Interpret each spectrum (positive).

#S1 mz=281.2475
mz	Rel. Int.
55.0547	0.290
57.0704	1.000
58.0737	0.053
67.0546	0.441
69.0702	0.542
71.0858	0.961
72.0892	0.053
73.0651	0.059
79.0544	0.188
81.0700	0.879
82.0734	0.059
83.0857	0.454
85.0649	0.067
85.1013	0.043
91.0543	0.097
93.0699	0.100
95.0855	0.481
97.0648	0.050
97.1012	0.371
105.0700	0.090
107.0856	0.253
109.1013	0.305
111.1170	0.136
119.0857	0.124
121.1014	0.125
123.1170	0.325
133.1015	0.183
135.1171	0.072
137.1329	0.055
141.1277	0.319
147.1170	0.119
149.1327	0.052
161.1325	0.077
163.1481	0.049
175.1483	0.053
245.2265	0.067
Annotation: Composition C18H33O2+; not identified further. Class: Fatty Acyls. Retention 6.1 min.
Peak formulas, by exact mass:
  245.2265 C18H29+ loss of 2 H2O
  163.1481 C12H19+
  149.1327 C11H17+
  147.1170 C11H15+
  141.1277 C9H17O+
  137.1329 C10H17+
  135.1171 C10H15+
  133.1015 C10H13+
  123.1170 C9H15+
  121.1014 C9H13+
  119.0857 C9H11+
  111.1170 C8H15+
  109.1013 C8H13+
  107.0856 C8H11+
  105.0700 C8H9+
  97.1012 C7H13+
  97.0648 C6H9O+
  95.0855 C7H11+
  93.0699 C7H9+
  91.0543 C7H7+
  85.1013 C6H13+
  85.0649 C5H9O+
  83.0857 C6H11+
  81.0700 C6H9+
  79.0544 C6H7+
  73.0651 C4H9O+
  71.0858 C5H11+
  69.0702 C5H9+
  67.0546 C5H7+
  57.0704 C4H9+
  55.0547 C4H7+

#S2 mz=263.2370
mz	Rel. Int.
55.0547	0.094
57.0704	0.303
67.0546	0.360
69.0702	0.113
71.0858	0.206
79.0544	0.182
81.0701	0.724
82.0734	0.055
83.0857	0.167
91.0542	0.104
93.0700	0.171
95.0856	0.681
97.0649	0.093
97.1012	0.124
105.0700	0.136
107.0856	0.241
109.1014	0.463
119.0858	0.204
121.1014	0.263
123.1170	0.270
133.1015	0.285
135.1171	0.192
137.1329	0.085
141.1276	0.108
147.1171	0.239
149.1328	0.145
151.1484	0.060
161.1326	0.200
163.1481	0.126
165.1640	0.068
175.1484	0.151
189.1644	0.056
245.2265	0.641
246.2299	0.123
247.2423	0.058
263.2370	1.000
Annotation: Composition C18H31O+; not identified further. Retention 6.1 min.
Peak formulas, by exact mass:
  263.2370 precursor
  245.2265 C18H29+ loss of H2O
  189.1644 C14H21+ loss of C4H10O
  175.1484 C13H19+ loss of C5H12O
  165.1640 C12H21+ loss of C6H10O
  163.1481 C12H19+
  161.1326 C12H17+
  151.1484 C11H19+
  149.1328 C11H17+
  147.1171 C11H15+
  141.1276 C9H17O+
  137.1329 C10H17+
  135.1171 C10H15+
  133.1015 C10H13+
  123.1170 C9H15+
  121.1014 C9H13+
  119.0858 C9H11+
  109.1014 C8H13+
  107.0856 C8H11+
  105.0700 C8H9+
  97.1012 C7H13+
  97.0649 C6H9O+
  95.0856 C7H11+
  93.0700 C7H9+
  91.0542 C7H7+
  83.0857 C6H11+
  81.0701 C6H9+
  79.0544 C6H7+
  71.0858 C5H11+
  69.0702 C5H9+
  67.0546 C5H7+
  57.0704 C4H9+
  55.0547 C4H7+

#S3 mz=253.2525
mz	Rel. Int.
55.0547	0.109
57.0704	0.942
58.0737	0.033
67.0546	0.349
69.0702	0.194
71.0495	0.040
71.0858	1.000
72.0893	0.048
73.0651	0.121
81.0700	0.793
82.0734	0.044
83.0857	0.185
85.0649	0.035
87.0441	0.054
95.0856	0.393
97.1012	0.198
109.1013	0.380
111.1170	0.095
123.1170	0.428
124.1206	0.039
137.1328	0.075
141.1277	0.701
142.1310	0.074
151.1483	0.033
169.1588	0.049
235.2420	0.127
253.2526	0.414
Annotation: Composition C17H33O+; not identified further. Retention 6.1 min.
Peak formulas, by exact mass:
  253.2526 precursor
  235.2420 C17H31+ loss of H2O
  169.1588 C11H21O+ loss of C6H12
  141.1277 C9H17O+
  137.1328 C10H17+
  123.1170 C9H15+
  111.1170 C8H15+
  109.1013 C8H13+
  97.1012 C7H13+
  95.0856 C7H11+
  83.0857 C6H11+
  81.0700 C6H9+
  73.0651 C4H9O+
  71.0858 C5H11+
  71.0495 C4H7O+
  69.0702 C5H9+
  67.0546 C5H7+
  57.0704 C4H9+
  55.0547 C4H7+

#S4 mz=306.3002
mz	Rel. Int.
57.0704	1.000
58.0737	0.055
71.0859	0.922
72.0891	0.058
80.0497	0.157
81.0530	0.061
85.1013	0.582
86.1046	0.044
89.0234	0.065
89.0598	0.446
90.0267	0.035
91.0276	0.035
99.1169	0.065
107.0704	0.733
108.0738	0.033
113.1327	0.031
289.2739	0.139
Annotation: C17H40NO3+; most likely C17H36O3 as [M+NH4]+. No structure assigned. Class: Organooxygen compounds. Retention 6.2 min.
Peak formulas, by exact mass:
  289.2739 C17H37O3+ loss of NH3
  107.0704 C4H11O3+
  99.1169 C7H15+
  85.1013 C6H13+
  71.0859 C5H11+
  57.0704 C4H9+
Possible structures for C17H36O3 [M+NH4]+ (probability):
  2-(2-tridecoxyethoxy)ethanol, CCCCCCCCCCCCCOCCOCCO (0.16)
  something else (0.84)

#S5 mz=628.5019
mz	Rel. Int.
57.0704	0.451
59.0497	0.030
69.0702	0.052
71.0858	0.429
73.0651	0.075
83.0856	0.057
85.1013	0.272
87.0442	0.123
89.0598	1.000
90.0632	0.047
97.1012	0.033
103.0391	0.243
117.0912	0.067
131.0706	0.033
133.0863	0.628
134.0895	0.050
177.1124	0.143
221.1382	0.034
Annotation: Level 3: related to the [M+NH4]+ ion of Polidocanol, CCCCCCCCCCCCOCCOCCOCCOCCOCCOCCOCCOCCOCCO, with +C2H4 (+28.0313 Da). 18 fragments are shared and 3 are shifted. That gives C32H66O10 ([M+NH4]+). Suggests C2H4 more (chain two carbons longer, or two methyls). The link is tentative. Retention 6.2 min.
Peak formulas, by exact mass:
  221.1382 C10H21O5+
  177.1124 C8H17O4+
  133.0863 C6H13O3+
  131.0706 C6H11O3+
  117.0912 C6H13O2+
  97.1012 C7H13+
  89.0598 C4H9O2+
  87.0442 C4H7O2+
  85.1013 C6H13+
  83.0856 C6H11+
  73.0651 C4H9O+
  71.0858 C5H11+
  69.0702 C5H9+
  57.0704 C4H9+

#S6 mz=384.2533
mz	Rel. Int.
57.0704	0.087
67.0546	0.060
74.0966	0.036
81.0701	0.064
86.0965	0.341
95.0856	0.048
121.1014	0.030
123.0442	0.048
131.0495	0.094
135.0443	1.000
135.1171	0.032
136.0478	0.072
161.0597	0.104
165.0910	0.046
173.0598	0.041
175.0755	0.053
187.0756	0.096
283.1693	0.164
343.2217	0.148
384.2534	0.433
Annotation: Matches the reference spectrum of guineensine. Formula C24H33NO3, ion [M+H]+, structure CC(C)CNC(=O)C=CC=CCCCCCCC=Cc1ccc2c(c1)OCO2. Chain, branch and double-bond positions are not determined. Retention 6.2 min.
Peak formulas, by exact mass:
  384.2534 precursor
  283.1693 C19H23O2+
  187.0756 C12H11O2+
  175.0755 C11H11O2+
  173.0598 C11H9O2+
  161.0597 C10H9O2+
  135.0443 C8H7O2+
  131.0495 C9H7O+
  123.0442 C7H7O2+
  95.0856 C7H11+
  86.0965 C5H12N+
  81.0701 C6H9+
  74.0966 C4H12N+
  67.0546 C5H7+
  57.0704 C4H9+

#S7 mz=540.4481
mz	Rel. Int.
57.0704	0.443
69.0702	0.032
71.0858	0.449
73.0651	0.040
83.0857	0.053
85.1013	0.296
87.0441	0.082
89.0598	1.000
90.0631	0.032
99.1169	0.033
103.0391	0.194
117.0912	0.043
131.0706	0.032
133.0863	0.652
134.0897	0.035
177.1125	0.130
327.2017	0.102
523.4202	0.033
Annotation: C28H62NO8+; most likely C28H58O8 as [M+NH4]+. No structure assigned. Retention 6.2 min.
Peak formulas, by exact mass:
  327.2017 C14H31O8+
  117.0912 C6H13O2+
  103.0391 C4H7O3+
  87.0441 C4H7O2+
  85.1013 C6H13+
  83.0857 C6H11+
  71.0858 C5H11+
  57.0704 C4H9+
Possible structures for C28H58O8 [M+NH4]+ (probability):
  CCCCCCCCCCCCCCOCCOCCOCCOCCOCCOCCOCCO (0.48)
  something else (0.52)

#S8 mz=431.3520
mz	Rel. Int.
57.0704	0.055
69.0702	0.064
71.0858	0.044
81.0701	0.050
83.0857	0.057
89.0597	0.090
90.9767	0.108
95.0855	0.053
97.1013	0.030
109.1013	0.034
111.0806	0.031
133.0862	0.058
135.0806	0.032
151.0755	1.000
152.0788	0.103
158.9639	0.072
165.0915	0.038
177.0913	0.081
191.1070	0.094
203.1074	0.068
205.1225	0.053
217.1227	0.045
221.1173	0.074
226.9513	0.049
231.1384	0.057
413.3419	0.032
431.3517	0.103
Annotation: Best ion formula, uncertain: C28H47O3+. Retention 6.2 min.
Peak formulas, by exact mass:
  431.3517 precursor
  231.1384 C15H19O2+
  221.1173 C13H17O3+
  217.1227 C14H17O2+
  205.1225 C13H17O2+
  203.1074 C13H15O2+
  191.1070 C12H15O2+
  177.0913 C11H13O2+
  151.0755 C9H11O2+
  95.0855 C7H11+
  83.0857 C6H11+
  81.0701 C6H9+
  71.0858 C5H11+
  69.0702 C5H9+
  57.0704 C4H9+

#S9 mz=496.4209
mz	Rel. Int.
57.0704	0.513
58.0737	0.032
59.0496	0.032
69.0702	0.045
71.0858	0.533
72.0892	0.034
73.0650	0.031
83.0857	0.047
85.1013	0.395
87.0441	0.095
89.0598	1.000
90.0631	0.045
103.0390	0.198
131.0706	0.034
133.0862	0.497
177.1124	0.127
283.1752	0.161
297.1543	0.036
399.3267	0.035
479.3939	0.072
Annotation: C26H58NO7+; most likely C26H54O7 as [M+NH4]+. No structure assigned. Retention 6.2 min.
Peak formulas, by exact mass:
  479.3939 C26H55O7+ loss of NH3
  283.1752 C12H27O7+
  103.0390 C4H7O3+
  87.0441 C4H7O2+
  85.1013 C6H13+
  83.0857 C6H11+
  71.0858 C5H11+
  69.0702 C5H9+
  57.0704 C4H9+
Possible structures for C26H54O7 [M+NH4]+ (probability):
  3,6,9,12,15,18-Hexaoxadotriacontan-1-ol, CCCCCCCCCCCCCCOCCOCCOCCOCCOCCOCCO (0.48)
  something else (0.52)

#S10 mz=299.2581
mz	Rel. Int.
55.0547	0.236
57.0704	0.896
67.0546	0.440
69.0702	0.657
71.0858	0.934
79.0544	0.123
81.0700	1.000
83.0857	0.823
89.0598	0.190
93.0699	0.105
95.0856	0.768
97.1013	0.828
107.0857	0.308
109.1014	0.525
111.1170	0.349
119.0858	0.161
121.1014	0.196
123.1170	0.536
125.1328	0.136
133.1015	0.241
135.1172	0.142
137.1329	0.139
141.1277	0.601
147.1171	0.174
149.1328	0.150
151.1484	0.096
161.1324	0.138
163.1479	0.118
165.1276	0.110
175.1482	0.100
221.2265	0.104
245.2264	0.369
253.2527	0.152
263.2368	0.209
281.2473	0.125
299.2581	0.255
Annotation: Composition C18H35O3+; not identified further. Retention 6.2 min.
Peak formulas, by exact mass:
  299.2581 precursor
  281.2473 C18H33O2+ loss of H2O
  263.2368 C18H31O+ loss of 2 H2O
  253.2527 C17H33O+ loss of CH2O2
  245.2264 C18H29+ loss of 3 H2O
  221.2265 C16H29+ loss of C2H6O3
  163.1479 C12H19+
  161.1324 C12H17+
  151.1484 C11H19+
  149.1328 C11H17+
  147.1171 C11H15+
  141.1277 C9H17O+
  137.1329 C10H17+
  135.1172 C10H15+
  133.1015 C10H13+
  125.1328 C9H17+
  123.1170 C9H15+
  121.1014 C9H13+
  119.0858 C9H11+
  111.1170 C8H15+
  109.1014 C8H13+
  107.0857 C8H11+
  97.1013 C7H13+
  95.0856 C7H11+
  93.0699 C7H9+
  83.0857 C6H11+
  81.0700 C6H9+
  79.0544 C6H7+
  71.0858 C5H11+
  69.0702 C5H9+
  67.0546 C5H7+
  57.0704 C4H9+
  55.0547 C4H7+

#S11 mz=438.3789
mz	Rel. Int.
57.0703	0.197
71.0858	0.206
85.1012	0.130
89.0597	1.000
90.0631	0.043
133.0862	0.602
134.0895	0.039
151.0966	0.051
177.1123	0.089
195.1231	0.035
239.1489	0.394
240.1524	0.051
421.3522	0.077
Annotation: C23H52NO6+; most likely C23H48O6 as [M+NH4]+. No structure assigned. Retention 6.3 min.
Peak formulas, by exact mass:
  421.3522 C23H49O6+ loss of NH3
  239.1489 C10H23O6+
  151.0966 C6H15O4+
  85.1012 C6H13+
  71.0858 C5H11+
  57.0703 C4H9+
Possible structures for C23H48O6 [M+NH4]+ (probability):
  2-[2-[2-[2-(2-tridecoxyethoxy)ethoxy]ethoxy]ethoxy]ethanol, CCCCCCCCCCCCCOCCOCCOCCOCCOCCO (0.30)
  CCCCCCCCCCCC(C)OCCOCCOCCOCCOCCO (in silico) (0.07)
  something else (0.63)

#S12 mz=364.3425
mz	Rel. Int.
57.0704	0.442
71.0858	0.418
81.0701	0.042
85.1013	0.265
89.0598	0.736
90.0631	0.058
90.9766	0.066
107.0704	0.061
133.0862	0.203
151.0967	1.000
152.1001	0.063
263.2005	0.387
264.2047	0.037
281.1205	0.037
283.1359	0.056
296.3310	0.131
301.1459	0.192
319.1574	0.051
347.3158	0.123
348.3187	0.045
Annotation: C20H46NO4+; most likely C20H42O4 as [M+NH4]+. No structure assigned. Retention 6.5 min.
Peak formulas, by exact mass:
  347.3158 C20H43O4+ loss of NH3
  151.0967 C6H15O4+
  107.0704 C4H11O3+
  85.1013 C6H13+
  81.0701 C6H9+
  71.0858 C5H11+
  57.0704 C4H9+
Possible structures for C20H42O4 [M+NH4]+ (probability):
  2-[2-(2-tetradecoxyethoxy)ethoxy]ethanol, CCCCCCCCCCCCCCOCCOCCOCCO (0.44)
  something else (0.56)

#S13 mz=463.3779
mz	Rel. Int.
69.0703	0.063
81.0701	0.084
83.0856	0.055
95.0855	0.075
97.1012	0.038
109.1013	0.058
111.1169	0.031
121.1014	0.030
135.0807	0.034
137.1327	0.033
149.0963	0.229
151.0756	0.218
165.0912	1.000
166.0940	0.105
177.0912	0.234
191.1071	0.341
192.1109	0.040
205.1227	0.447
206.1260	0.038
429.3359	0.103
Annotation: C29H51O4+; most likely C29H50O4 as [M+H]+. No structure assigned. Retention 6.5 min.
Peak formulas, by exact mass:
  429.3359 C28H45O3+ loss of CH6O
  205.1227 C13H17O2+
  191.1071 C12H15O2+
  177.0912 C11H13O2+
  165.0912 C10H13O2+
  151.0756 C9H11O2+
  149.0963 C10H13O+
  109.1013 C8H13+
  95.0855 C7H11+
  83.0856 C6H11+
  81.0701 C6H9+
  69.0703 C5H9+
Possible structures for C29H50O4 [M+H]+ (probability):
  Cc1c(C)c2c(c(C)c1O)CCC(C)(CCCC(C)CCCC(C)(O)CCCC(C)(C)O)O2 (0.18)
  Cc1c(C)c2c(c(C)c1O)CCC(C)(CCCC(C)CC(O)CC(C)CCCC(C)(C)O)O2 (0.05)
  CC1=C(C)C(=O)C(CCC(C)(O)CCCC(C)CCCC(C)CCCC(C)CO)=C(C)C1=O (0.05)
  something else (0.72)

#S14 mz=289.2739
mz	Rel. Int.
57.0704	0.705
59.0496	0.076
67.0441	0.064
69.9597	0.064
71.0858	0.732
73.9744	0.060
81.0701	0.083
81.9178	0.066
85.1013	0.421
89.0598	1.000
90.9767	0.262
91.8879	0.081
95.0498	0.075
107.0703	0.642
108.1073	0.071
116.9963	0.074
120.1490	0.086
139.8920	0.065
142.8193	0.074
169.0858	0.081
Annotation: C17H37O3+; most likely C17H36O3 as [M+H]+. No structure assigned. Class: Organooxygen compounds. Retention 6.5 min.
Peak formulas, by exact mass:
  107.0703 C4H11O3+
  85.1013 C6H13+
  81.0701 C6H9+
  71.0858 C5H11+
  59.0496 C3H7O+
  57.0704 C4H9+
Possible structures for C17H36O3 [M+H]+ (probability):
  2-(2-tridecoxyethoxy)ethanol, CCCCCCCCCCCCCOCCOCCO (0.27)
  something else (0.73)

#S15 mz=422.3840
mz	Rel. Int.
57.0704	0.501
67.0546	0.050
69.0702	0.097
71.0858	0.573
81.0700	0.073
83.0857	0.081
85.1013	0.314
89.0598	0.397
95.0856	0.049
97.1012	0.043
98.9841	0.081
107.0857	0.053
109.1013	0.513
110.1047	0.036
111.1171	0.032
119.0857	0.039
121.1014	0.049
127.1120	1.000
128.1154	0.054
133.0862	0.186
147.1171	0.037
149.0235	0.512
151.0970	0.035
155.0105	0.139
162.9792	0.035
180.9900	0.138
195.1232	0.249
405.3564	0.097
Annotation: C23H52NO5+; most likely C23H48O5 as [M+NH4]+. No structure assigned. Retention 6.5 min.
Peak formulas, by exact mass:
  195.1232 C8H19O5+
  127.1120 C8H15O+
  121.1014 C9H13+
  109.1013 C8H13+
  107.0857 C8H11+
  97.1012 C7H13+
  95.0856 C7H11+
  85.1013 C6H13+
  83.0857 C6H11+
  81.0700 C6H9+
  71.0858 C5H11+
  69.0702 C5H9+
  67.0546 C5H7+
  57.0704 C4H9+
Possible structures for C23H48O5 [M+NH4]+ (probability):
  2-[2-[2-(2-pentadecoxyethoxy)ethoxy]ethoxy]ethanol, CCCCCCCCCCCCCCCOCCOCCOCCOCCO (0.35)
  CC(C)CCCC(C)CCCC(C)CCOCCOCCOCCOCCO (0.04)
  something else (0.61)

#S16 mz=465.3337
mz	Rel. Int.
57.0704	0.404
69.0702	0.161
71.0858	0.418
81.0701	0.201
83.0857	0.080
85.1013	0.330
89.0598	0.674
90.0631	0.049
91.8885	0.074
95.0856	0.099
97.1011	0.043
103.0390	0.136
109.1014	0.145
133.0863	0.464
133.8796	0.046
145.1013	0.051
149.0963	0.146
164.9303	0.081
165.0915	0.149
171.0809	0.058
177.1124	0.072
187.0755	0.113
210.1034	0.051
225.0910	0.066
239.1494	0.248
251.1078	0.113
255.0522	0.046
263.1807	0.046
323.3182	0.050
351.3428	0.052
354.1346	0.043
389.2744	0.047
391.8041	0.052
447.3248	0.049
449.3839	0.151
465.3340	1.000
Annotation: Composition C29H46NaO3+; not identified further. Another ion of the same compound would help confirm this. Retention 6.6 min.
Peak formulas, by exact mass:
  465.3340 precursor
  447.3248 C29H44NaO2+ loss of H2O
  187.0755 C12H11O2+
  171.0809 C12H11O+
  165.0915 C10H13O2+
  149.0963 C10H13O+
  145.1013 C11H13+
  109.1014 C8H13+
  103.0390 C4H7O3+
  97.1011 C7H13+
  95.0856 C7H11+
  85.1013 C6H13+
  83.0857 C6H11+
  81.0701 C6H9+
  71.0858 C5H11+
  69.0702 C5H9+
  57.0704 C4H9+

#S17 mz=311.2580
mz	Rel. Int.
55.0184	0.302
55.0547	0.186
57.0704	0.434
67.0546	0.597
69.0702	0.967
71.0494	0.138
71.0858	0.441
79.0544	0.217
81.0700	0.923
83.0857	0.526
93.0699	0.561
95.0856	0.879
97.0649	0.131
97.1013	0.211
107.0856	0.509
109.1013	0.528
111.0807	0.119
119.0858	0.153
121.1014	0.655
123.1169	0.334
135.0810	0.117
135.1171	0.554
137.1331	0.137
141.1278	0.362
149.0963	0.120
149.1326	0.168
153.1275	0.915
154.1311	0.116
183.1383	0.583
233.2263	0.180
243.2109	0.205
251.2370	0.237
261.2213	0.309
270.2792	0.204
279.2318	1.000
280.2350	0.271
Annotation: Composition C19H35O3+; not identified further. Retention 6.7 min.
Peak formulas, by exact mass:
  279.2318 C18H31O2+ loss of CH4O
  261.2213 C18H29O+ loss of CH6O2
  251.2370 C17H31O+ loss of C2H4O2
  243.2109 C18H27+ loss of CH8O3
  233.2263 C17H29+ loss of C2H6O3
  183.1383 C11H19O2+
  153.1275 C10H17O+
  149.1326 C11H17+
  149.0963 C10H13O+
  141.1278 C9H17O+
  137.1331 C10H17+
  135.1171 C10H15+
  135.0810 C9H11O+
  123.1169 C9H15+
  121.1014 C9H13+
  119.0858 C9H11+
  111.0807 C7H11O+
  109.1013 C8H13+
  107.0856 C8H11+
  97.1013 C7H13+
  97.0649 C6H9O+
  95.0856 C7H11+
  93.0699 C7H9+
  83.0857 C6H11+
  81.0700 C6H9+
  79.0544 C6H7+
  71.0858 C5H11+
  71.0494 C4H7O+
  69.0702 C5H9+
  67.0546 C5H7+
  57.0704 C4H9+
  55.0547 C4H7+
  55.0184 C3H3O+

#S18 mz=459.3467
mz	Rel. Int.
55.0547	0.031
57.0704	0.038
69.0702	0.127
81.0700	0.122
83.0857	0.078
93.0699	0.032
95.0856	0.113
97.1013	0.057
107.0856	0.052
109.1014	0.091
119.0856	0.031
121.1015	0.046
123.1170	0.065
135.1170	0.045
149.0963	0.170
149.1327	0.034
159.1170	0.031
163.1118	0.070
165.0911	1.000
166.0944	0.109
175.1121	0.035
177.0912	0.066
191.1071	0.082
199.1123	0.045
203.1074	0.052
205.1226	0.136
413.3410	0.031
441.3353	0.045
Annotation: Composition C29H47O4+; not identified further. Retention 6.7 min.
Peak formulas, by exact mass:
  205.1226 C13H17O2+
  203.1074 C13H15O2+
  199.1123 C14H15O+
  191.1071 C12H15O2+
  177.0912 C11H13O2+
  165.0911 C10H13O2+
  163.1118 C11H15O+
  149.0963 C10H13O+
  135.1170 C10H15+
  123.1170 C9H15+
  121.1015 C9H13+
  109.1014 C8H13+
  107.0856 C8H11+
  97.1013 C7H13+
  95.0856 C7H11+
  83.0857 C6H11+
  81.0700 C6H9+
  69.0702 C5H9+

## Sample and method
Source: Homo sapiens
Acquired on: Q Exactive
Study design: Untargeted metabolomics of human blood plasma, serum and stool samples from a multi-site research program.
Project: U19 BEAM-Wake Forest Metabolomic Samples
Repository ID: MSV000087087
